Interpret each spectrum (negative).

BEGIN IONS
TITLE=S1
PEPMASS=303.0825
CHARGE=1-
58.0299 26 C2H4NO-
96.0092 100 C4H2NO2-
96.9928 6 C4HO3-
102.0556 10 C4H8NO2-
128.0352 92 C5H6NO3- (loss of C6H9NO5)
146.0454 31 C5H8NO4- (loss of C6H7NO4)
155.0465 32 C6H7N2O3- (loss of C5H8O5)
182.0450 15 C8H8NO4- (loss of C3H7NO4)
226.0347 6 C9H8NO6- (loss of C2H7NO2)
END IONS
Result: [M-H]-, C11H16N2O8, CC(=O)NC(CC(=O)O)C(=O)NC(CCC(=O)O)C(=O)O, spaglumic acid [level 2]. Observed at 40 s. Energy setting: 20.

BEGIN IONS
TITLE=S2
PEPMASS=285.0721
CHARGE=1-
58.0299 42 C2H4NO-
59.0138 13 C2H3O2-
84.0451 6 C4H6NO-
96.0090 100 C4H2NO2- (loss of C7H11NO5)
96.9929 8 C4HO3- (loss of C7H12N2O4)
111.0543 4
115.0379 3
128.0350 88 C5H6NO3- (loss of C6H7NO4)
155.0460 39 C6H7N2O3- (loss of C5H6O4)
182.0440 6
END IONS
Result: Composition C11H13N2O7-; not identified further. Observed at 41 s. Energy setting: 20.

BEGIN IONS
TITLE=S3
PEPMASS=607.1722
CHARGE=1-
94.9128 9
97.0305 12
117.0179 12
128.0345 49 C5H6NO3-
146.0468 21
182.0439 12 C6H6N4O3-•
197.9852 13
198.0168 9
218.0733 13 C16H10O-•
228.7465 6
243.1580 10
245.0685 11
246.0269 7
249.1105 10
273.0346 6
275.0595 6
285.0324 7 C5H9N4O10-
285.0727 100 C11H13N2O7-
298.8838 8
303.0820 54 C11H15N2O8-
316.7176 9
373.8503 8
401.1616 7
436.1396 8 C12H26N3O14- (loss of C10H5NO2)
485.1626 12
488.8358 11
498.2773 7
500.3116 6
END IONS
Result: Composition C22H31N4O16-; not identified further. Class: Carboxylic acids and derivatives. This ion alone may not settle the call. Observed at 42 s. Energy setting: 20.

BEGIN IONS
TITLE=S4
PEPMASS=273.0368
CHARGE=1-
69.0348 4 C4H5O-
71.0501 3
78.9590 52 O3P- (loss of C7H14O6)
87.0456 4 C4H7O2- (loss of C3H7O7P)
99.0446 3
110.9852 92 CH4O4P- (loss of C6H10O5)
115.0026 3
194.0943 3
241.0118 65 C6H10O8P- (loss of CH4O)
273.0371 100 precursor
END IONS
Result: C7H14O9P-; most likely C7H15O9P as [M-H]-. No structure assigned. Observed at 43 s. Energy setting: 20.
Possible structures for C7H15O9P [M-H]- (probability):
  COP(=O)(O)OC1C(O)C(O)C(O)C(O)C1O, p=47%
  COP(=O)(O)OC1OC(CO)C(O)C(O)C1O, p=13%
  COP(=O)(O)OCC1OC(O)C(O)C(O)C1O, p=4%
  not listed, p=36%

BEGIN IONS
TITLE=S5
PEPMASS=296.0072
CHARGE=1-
41.9985 22 CNO-
59.0132 6 C2H3O2-
71.0122 22
80.9650 20 HO3S-
88.0394 6 C3H6NO2-
99.0085 11 C4H3O3- (loss of C4H7NO6S)
115.0041 22 C4H3O4- (loss of C4H7NO5S)
116.0334 7
121.9902 28
124.0065 97 C2H6NO3S- (loss of C6H4O6)
127.0032 11 C5H3O4- (loss of C3H7NO5S)
133.9892 8
136.0063 45 C3H6NO3S- (loss of C5H4O6)
139.9994 8
140.9805 7
145.0139 16 C5H5O5- (loss of C3H5NO4S)
149.9860 100 C3H4NO4S- (loss of C5H6O5)
152.9812 8
170.9933 30
179.9954 12
182.0106 7
207.9917 66 C5H6NO6S- (loss of C3H4O3)
219.9900 14
231.9893 8
235.9885 11
247.9876 18 C7H6NO7S- (loss of CH4O2)
265.9994 9
296.0077 27 precursor
END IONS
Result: Composition C8H10NO9S-; not identified further. Observed at 43 s. Energy setting: 20.

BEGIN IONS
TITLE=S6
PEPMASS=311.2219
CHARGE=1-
65.0013 2
81.0338 5 C5H5O-
109.0643 4
111.0808 5 C7H11O-
113.0968 4 C7H13O- (loss of C11H18O3)
123.0789 3
125.0956 3
135.1184 7 C10H15- (loss of C8H16O4)
143.1080 3 C8H15O2- (loss of C10H16O2)
157.0872 12 C8H13O3- (loss of C10H18O)
163.1459 4
167.1023 3
169.1207 4
171.1023 5 C9H15O3- (loss of C9H16O)
177.1293 3
179.1762 2
181.1261 9
183.0108 3
192.1188 3
209.0806 2
221.1944 3
247.2025 3
249.2259 4
269.8061 4
275.1979 4
293.1860 3
293.2119 70 C18H29O3- (loss of H2O)
311.2226 100 precursor
END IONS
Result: Composition C18H31O4-; not identified further. Class: Fatty Acyls. Observed at 53 s. Energy setting: 20.

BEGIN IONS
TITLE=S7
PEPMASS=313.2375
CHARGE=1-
55.0201 2
59.0137 2 C2H3O2-
65.0013 2
69.0318 1
71.0497 2 C4H7O-
99.0809 2 C6H11O-
101.0241 2 C4H5O3-
114.0499 1
118.0503 1
126.9603 1
139.1138 3
152.9963 2
155.1115 1
157.0865 2 C8H13O3- (loss of C10H20O)
157.1220 1
171.1019 2 C9H15O3- (loss of C9H18O)
181.1539 1
185.1178 2 C10H17O3- (loss of C8H16O)
189.1105 1
215.1436 2 C15H19O- (loss of C3H14O3)
251.2382 2 C17H31O- (loss of CH2O3)
269.1934 1
277.2193 2
293.2108 3
295.1891 1
295.2286 15 C18H31O3- (loss of H2O)
311.2223 1
313.2385 100 precursor
END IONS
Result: Composition C18H33O4-; not identified further. Class: Fatty Acyls. Observed at 54 s. Energy setting: 20.

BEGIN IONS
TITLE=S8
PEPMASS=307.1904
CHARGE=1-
57.0355 21
69.0347 7 C4H5O-
93.0334 16
97.0647 16 C6H9O-
109.0671 9
111.0810 14 C7H11O- (loss of C11H16O3)
113.0971 38 C7H13O- (loss of C11H14O3)
127.1103 6
137.0963 39 C9H13O- (loss of C9H14O3)
146.8753 5
149.0979 36
151.1125 24 C10H15O- (loss of C8H12O3)
161.0942 8
163.1108 5
165.1272 9 C11H17O- (loss of C7H10O3)
171.1012 21
179.1420 7
193.0840 10
193.1563 5
207.1360 8
209.1174 100 C12H17O3- (loss of C6H10O)
221.1901 5 C15H25O- (loss of C3H2O3)
223.1342 18 C13H19O3- (loss of C5H8O)
231.1712 5
245.1911 8 C17H25O- (loss of CH2O3)
263.2028 5
265.1790 28
307.1905 11 precursor
END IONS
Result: C18H27O4-; most likely C18H28O4 as [M-H]-. No structure assigned. Observed at 54 s. Energy setting: 20.

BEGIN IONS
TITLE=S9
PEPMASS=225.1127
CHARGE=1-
41.9971 12
44.9972 39 CHO2- (loss of C11H16O2)
65.0392 19 C5H5- (loss of C7H12O4)
67.0194 13 C4H3O- (loss of C8H14O3)
68.9981 62 C3HO2- (loss of C9H16O2)
71.0133 29 C3H3O2- (loss of C9H14O2)
71.0501 16 C4H7O- (loss of C8H10O3)
80.0252 18
81.0345 68 C5H5O- (loss of C7H12O3)
83.0502 100 C5H7O- (loss of C7H10O3)
84.0223 32
85.0282 21
91.0561 21
97.0268 17
100.9670 20
107.0490 17
109.0280 26
110.0368 18 C6H6O2-•
111.0441 23 C6H7O2- (loss of C6H10O2)
112.0754 18
127.1120 16 C8H15O- (loss of C4H2O3)
130.0846 18
137.0965 35 C9H13O- (loss of C3H4O3)
139.1131 56 C9H15O- (loss of C3H2O3)
155.1066 23 C9H15O2- (loss of C3H2O2)
163.1148 13
166.8244 13
207.1048 20
END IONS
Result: Composition C12H17O4-; not identified further. Observed at 55 s. Energy setting: 20.

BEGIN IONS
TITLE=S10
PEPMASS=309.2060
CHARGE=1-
57.0354 7 C3H5O-
59.0151 4
67.0545 3
109.0645 4
111.0823 3
113.0967 7 C7H13O- (loss of C11H16O3)
123.0798 5
127.1124 4 C8H15O- (loss of C10H14O3)
137.0962 6 C9H13O- (loss of C9H16O3)
155.1071 3
165.1272 6 C11H17O- (loss of C7H12O3)
193.1221 3
195.1024 4 C11H15O3- (loss of C7H14O)
247.2058 19 C17H27O- (loss of CH2O3)
265.2162 3
273.1840 4
291.1963 100 C18H27O3- (loss of H2O)
292.1992 5
309.2062 22 precursor
END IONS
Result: C18H29O4-; most likely C18H30O4 as [M-H]-. No structure assigned. Class: Fatty Acyls. Observed at 56 s. Energy setting: 20.
Possible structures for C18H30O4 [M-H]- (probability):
  8-(3-hydroxy-5-oxo-2-pent-2-enylcyclopentyl)octanoic acid, CCC=CCC1C(O)CC(=O)C1CCCCCCCC(=O)O, p=4%
  not listed, p=96%

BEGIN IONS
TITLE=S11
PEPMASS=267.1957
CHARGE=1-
51.9078 4
57.0350 19 C3H5O-
59.0140 100 C2H3O2-
83.0499 5 C5H7O- (loss of C11H20O2)
96.9583 8
97.0645 12
135.0291 6
141.1294 10
145.9041 4
151.1126 6 C10H15O- (loss of C6H12O2)
155.1436 26 C10H19O- (loss of C6H8O2)
157.0825 6
163.0749 3
165.1275 9 C11H17O- (loss of C5H10O2)
169.1196 6
169.1581 41
181.1585 15 C12H21O- (loss of C4H6O2)
186.0179 8
195.1753 19 C13H23O- (loss of C3H4O2)
222.9272 5
223.2062 29 C15H27O- (loss of CO2)
249.1832 19
267.1951 73 precursor
END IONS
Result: Composition C16H27O3-; not identified further. Observed at 69 s. Energy setting: 20.

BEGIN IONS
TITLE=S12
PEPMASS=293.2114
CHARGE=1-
88.0417 5
97.0645 5
121.0632 2
123.0829 3
125.0964 11 C8H13O- (loss of C10H16O2)
131.0850 3
141.1285 7 C9H17O- (loss of C9H12O2)
148.1093 4
149.0958 10
162.0560 2
167.1038 2
167.1425 3
168.1417 4
171.1015 4 C9H15O3- (loss of C9H14)
174.1466 3
177.9917 2
178.0576 2
183.1048 3
185.1172 19 C10H17O3- (loss of C8H12)
186.1220 1
197.1175 11 C11H17O3- (loss of C7H12)
211.0322 2
221.1537 14 C14H21O2- (loss of C4H8O)
236.1015 3
249.2205 4
257.1883 2
273.0233 1
293.2121 100 precursor
END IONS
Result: C18H29O3-; most likely C18H30O3 as [M-H]-. No structure assigned. Observed at 74 s. Energy setting: 20.

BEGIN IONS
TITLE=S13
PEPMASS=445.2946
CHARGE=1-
329.2852 22 C23H37O- (loss of C4H4O4)
383.2950 5 C26H39O2- (loss of CH2O3)
401.3065 100 C26H41O3- (loss of CO2)
402.3098 7
445.2961 63 precursor
END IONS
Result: C27H41O5-; most likely C27H42O5 as [M-H]-. No structure assigned. Observed at 91 s. Energy setting: 20.

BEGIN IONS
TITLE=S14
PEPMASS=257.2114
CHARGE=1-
105.0628 8
154.9471 3
195.1752 4
209.1911 3
211.2069 100 C14H27O- (loss of CH2O2)
219.2300 3
225.8864 4
239.2018 4 C15H27O2- (loss of H2O)
257.2109 53 precursor
END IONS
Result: Composition C15H29O3-; not identified further. Class: Fatty Acyls. Observed at 92 s. Energy setting: 20.

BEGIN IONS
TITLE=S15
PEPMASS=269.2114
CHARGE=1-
59.0131 4 C2H3O2-
68.0365 3
71.0500 43 C4H7O- (loss of C12H22O2)
78.9596 3
83.0500 7 C5H7O- (loss of C11H22O2)
122.9703 8
191.0705 3
197.1881 10
223.2101 14
225.2216 100 C15H29O- (loss of CO2)
251.2003 32 C16H27O2- (loss of H2O)
269.2120 45 precursor
END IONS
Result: Composition C16H29O3-; not identified further. Class: Fatty Acyls. Observed at 94 s. Energy setting: 20.

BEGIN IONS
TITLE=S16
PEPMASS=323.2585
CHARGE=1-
59.0131 2 C2H3O2-
78.8977 1
151.1170 2
153.1276 3 C10H17O- (loss of C10H18O2)
157.0872 2 C8H13O3- (loss of C12H22)
167.0080 2
193.0500 2
199.1619 1
228.7787 1
279.2657 1
289.1778 1
302.8623 1
305.2488 4 C20H33O2- (loss of H2O)
323.2585 100 precursor
END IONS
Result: Composition C20H35O3-; not identified further. Observed at 107 s. Energy setting: 20.

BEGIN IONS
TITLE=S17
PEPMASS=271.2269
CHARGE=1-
59.0135 21 C2H3O2-
197.1907 4
221.1899 4
223.2062 8 C15H27O- (loss of CH4O2)
225.2221 100 C15H29O- (loss of CH2O2)
271.2277 61 precursor
END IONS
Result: Composition C16H31O3-; not identified further. Class: Fatty Acyls. Observed at 110 s. Energy setting: 20.

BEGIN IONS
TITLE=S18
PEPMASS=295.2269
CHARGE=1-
69.0347 3
71.0503 15 C4H7O-
223.2053 4
249.2192 3
251.2376 100 C17H31O- (loss of CO2)
295.2263 13 precursor
END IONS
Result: Composition C18H31O3-; not identified further. Observed at 122 s. Energy setting: 20.

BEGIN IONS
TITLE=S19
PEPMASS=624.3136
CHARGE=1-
59.0157 3
78.9594 6 O3P-
117.0182 5 C4H5O4-
152.9977 15
283.2538 4
297.2403 3
419.2557 4
437.2671 100 C21H42O7P- (loss of C7H9NO5)
438.2747 8
524.2985 58 C24H47NO9P- (loss of C4H4O3)
525.3022 4
537.2783 4
624.3160 51 precursor
END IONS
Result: Composition C28H51NO12P-; not identified further. Class: Glycerophospholipids. Observed at 130 s. Energy setting: 20.

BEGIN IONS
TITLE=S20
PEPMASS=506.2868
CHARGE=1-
59.0133 5 C2H3O2-
152.9962 7 C3H6O5P-
227.1805 3
281.2477 100 C18H33O2-
282.2513 13
506.2880 43 precursor
END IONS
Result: C24H45NO8P-; most likely C24H46NO8P as [M-H]-. No structure assigned. Class: Glycerophospholipids. Observed at 131 s. Energy setting: 20.
Possible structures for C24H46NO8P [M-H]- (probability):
  CCCCCCCCC=CCCCCCCCC(=O)OCC(COP(=O)(O)OCCN)OC=O (in silico), p=15%
  CCCCCCCCC=CCCCCCCCC(=O)OC(COC=O)COP(=O)(O)OCCN (in silico), p=8%
  not listed, p=77%

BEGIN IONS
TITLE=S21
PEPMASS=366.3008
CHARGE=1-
98.0633 2
101.0241 4 C4H5O3-
111.0039 10
143.0594 5
146.1939 1
168.1145 5
196.2253 4
197.0394 2
200.9607 2
201.9373 2
216.7777 4
223.0283 2
254.2210 4
266.9875 2
273.1841 2
322.2758 6 C20H36NO2- (loss of C2H4O)
348.2890 36 C22H38NO2- (loss of H2O)
348.6956 2
349.2929 6
350.9963 3
366.3007 100 precursor
END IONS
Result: Composition C22H40NO3-; not identified further. Observed at 143 s. Energy setting: 20.

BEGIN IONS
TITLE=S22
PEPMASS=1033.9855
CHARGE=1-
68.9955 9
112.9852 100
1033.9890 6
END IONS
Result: Unknown. Observed at 147 s. Energy setting: 20.

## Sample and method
Study organism: Mesocricetus auratus
Instrument: Agilent 6545 QTOF
Run details: chromatography: Reversed phase; Agilent InfinityLab Poroshell 120 EC-C18 (100 x 3mm,2.7um); material: Brain
Project: Advanced Lipidomics Using UHPLC-ESI-QTOF-MS/MS Reveals Novel Lipids in Hibernating Syrian Hamsters
